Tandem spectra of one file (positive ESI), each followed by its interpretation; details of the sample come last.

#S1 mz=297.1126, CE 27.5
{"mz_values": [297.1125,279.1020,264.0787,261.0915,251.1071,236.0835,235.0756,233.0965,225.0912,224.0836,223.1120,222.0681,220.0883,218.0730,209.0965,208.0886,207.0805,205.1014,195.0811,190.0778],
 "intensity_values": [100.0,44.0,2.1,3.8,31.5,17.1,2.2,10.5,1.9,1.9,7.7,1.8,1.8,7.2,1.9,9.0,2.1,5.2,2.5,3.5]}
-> Level 3: related to the [M+H]+ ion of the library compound, C=C1COc2c1c(O)c(O)c1c2ccc2c(C)cccc21, with +H2O (+18.0106 Da). That gives C18H17O4+. The scaffold is a hypothesis.
Fragment ions: 205.1014 = C16H13+ (C2H4O4 lost) | 207.0805 = C15H11O+ (C3H6O3 lost) | 208.0886 = C15H12O+• | 209.0965 = C15H13O+ (C3H4O3 lost) | 218.0730 = C16H10O+• | 223.1120 = C16H15O+ (C2H2O3 lost) | 233.0965 = C17H13O+ (CH2O2 + H2O lost) | 236.0835 = C16H12O2+• | 251.1071 = C17H15O2+ (CH2O2 lost) | 261.0915 = C18H13O2+ (2 H2O lost) | 279.1020 = C18H15O3+ (H2O lost) | 297.1125 = C18H17O4+ precursor

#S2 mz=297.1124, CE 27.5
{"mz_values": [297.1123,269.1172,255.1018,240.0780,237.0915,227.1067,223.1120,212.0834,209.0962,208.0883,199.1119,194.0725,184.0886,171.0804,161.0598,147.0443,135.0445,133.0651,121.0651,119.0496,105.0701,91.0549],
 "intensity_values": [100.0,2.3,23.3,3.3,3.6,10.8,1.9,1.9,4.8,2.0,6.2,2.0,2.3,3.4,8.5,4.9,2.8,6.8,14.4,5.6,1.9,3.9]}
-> Composition C18H17O4+; not identified further.
Fragment ions: 91.0549 = C7H7+ | 105.0701 = C8H9+ (C10H8O4 lost) | 119.0496 = C8H7O+ (C10H10O3 lost) | 121.0651 = C8H9O+ (C10H8O3 lost) | 133.0651 = C9H9O+ (C9H8O3 lost) | 135.0445 = C8H7O2+ (C10H10O2 lost) | 147.0443 = C9H7O2+ (C9H10O2 lost) | 161.0598 = C10H9O2+ (C8H8O2 lost) | 171.0804 = C12H11O+ (C6H6O3 lost) | 199.1119 = C14H15O+ (C4H2O3 lost) | 209.0962 = C15H13O+ (C3H4O3 lost) | 223.1120 = C16H15O+ (C2H2O3 lost) | 227.1067 = C15H15O2+ (C3H2O2 lost) | 237.0915 = C16H13O2+ (C2H4O2 lost) | 240.0780 = C15H12O3+• | 255.1018 = C16H15O3+ (C2H2O lost) | 269.1172 = C17H17O3+ (CO lost) | 297.1123 = C18H17O4+ precursor

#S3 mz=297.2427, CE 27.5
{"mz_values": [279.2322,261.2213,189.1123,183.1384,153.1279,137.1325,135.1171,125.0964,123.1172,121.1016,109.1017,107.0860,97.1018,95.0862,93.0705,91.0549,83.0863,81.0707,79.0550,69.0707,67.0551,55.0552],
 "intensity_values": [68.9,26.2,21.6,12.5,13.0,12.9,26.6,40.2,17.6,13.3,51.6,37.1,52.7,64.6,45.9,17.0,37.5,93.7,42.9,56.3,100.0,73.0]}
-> Composition C18H33O3+; not identified further.
Fragment ions: 55.0552 = C4H7+ | 67.0551 = C5H7+ | 69.0707 = C5H9+ | 79.0550 = C6H7+ | 81.0707 = C6H9+ | 83.0863 = C6H11+ | 91.0549 = C7H7+ | 93.0705 = C7H9+ | 95.0862 = C7H11+ | 97.1018 = C7H13+ | 107.0860 = C8H11+ (C10H22O3 lost) | 109.1017 = C8H13+ (C10H20O3 lost) | 121.1016 = C9H13+ (C9H20O3 lost) | 123.1172 = C9H15+ (C9H18O3 lost) | 125.0964 = C8H13O+ (C10H20O2 lost) | 135.1171 = C10H15+ (C8H18O3 lost) | 137.1325 = C10H17+ (C8H16O3 lost) | 153.1279 = C10H17O+ (C8H16O2 lost) | 183.1384 = C11H19O2+ (C7H14O lost) | 261.2213 = C18H29O+ (2 H2O lost) | 279.2322 = C18H31O2+ (H2O lost)

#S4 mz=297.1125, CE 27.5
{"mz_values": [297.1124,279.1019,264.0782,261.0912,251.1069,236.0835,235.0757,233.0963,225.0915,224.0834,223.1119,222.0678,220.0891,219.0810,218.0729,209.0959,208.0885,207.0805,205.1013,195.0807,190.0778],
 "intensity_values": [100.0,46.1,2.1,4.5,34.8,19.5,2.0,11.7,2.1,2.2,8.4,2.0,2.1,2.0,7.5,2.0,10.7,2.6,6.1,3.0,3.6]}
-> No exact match. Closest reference: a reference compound, C=C1COc2c1c(O)c(O)c1c2ccc2c(C)cccc21 ([M+H]+ 279.1016), shifted by +18.0106 (+H2O). That gives C18H17O4+. The formula is firmer than the structure.
Fragment ions: 205.1013 = C16H13+ (C2H4O4 lost) | 207.0805 = C15H11O+ (C3H6O3 lost) | 208.0885 = C15H12O+• | 209.0959 = C15H13O+ (C3H4O3 lost) | 218.0729 = C16H10O+• | 223.1119 = C16H15O+ (C2H2O3 lost) | 233.0963 = C17H13O+ (CH2O2 + H2O lost) | 236.0835 = C16H12O2+• | 251.1069 = C17H15O2+ (CH2O2 lost) | 261.0912 = C18H13O2+ (2 H2O lost) | 279.1019 = C18H15O3+ (H2O lost) | 297.1124 = C18H17O4+ precursor

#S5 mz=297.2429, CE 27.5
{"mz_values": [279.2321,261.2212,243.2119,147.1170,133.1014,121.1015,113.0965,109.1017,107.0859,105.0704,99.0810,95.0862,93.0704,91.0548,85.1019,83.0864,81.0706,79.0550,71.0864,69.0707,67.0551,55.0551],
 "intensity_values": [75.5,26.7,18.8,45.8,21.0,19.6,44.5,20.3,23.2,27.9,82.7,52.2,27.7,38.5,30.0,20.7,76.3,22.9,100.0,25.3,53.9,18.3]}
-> Composition C18H33O3+; not identified further.
Fragment ions: 55.0551 = C4H7+ | 67.0551 = C5H7+ | 69.0707 = C5H9+ | 71.0864 = C5H11+ | 79.0550 = C6H7+ | 81.0706 = C6H9+ | 83.0864 = C6H11+ | 85.1019 = C6H13+ | 91.0548 = C7H7+ | 93.0704 = C7H9+ | 95.0862 = C7H11+ | 99.0810 = C6H11O+ (C12H22O2 lost) | 105.0704 = C8H9+ (C10H24O3 lost) | 107.0859 = C8H11+ (C10H22O3 lost) | 109.1017 = C8H13+ (C10H20O3 lost) | 113.0965 = C7H13O+ (C11H20O2 lost) | 121.1015 = C9H13+ (C9H20O3 lost) | 133.1014 = C10H13+ (C8H20O3 lost) | 147.1170 = C11H15+ (C7H18O3 lost) | 243.2119 = C18H27+ (3 H2O lost) | 261.2212 = C18H29O+ (2 H2O lost) | 279.2321 = C18H31O2+ (H2O lost)

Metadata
Organism listed for the study: Juncus setchuensis
Acquired on: Q Exactive
Title: Reference metabolome of Juncus setchuensis, several tissues, redundant spectra removed
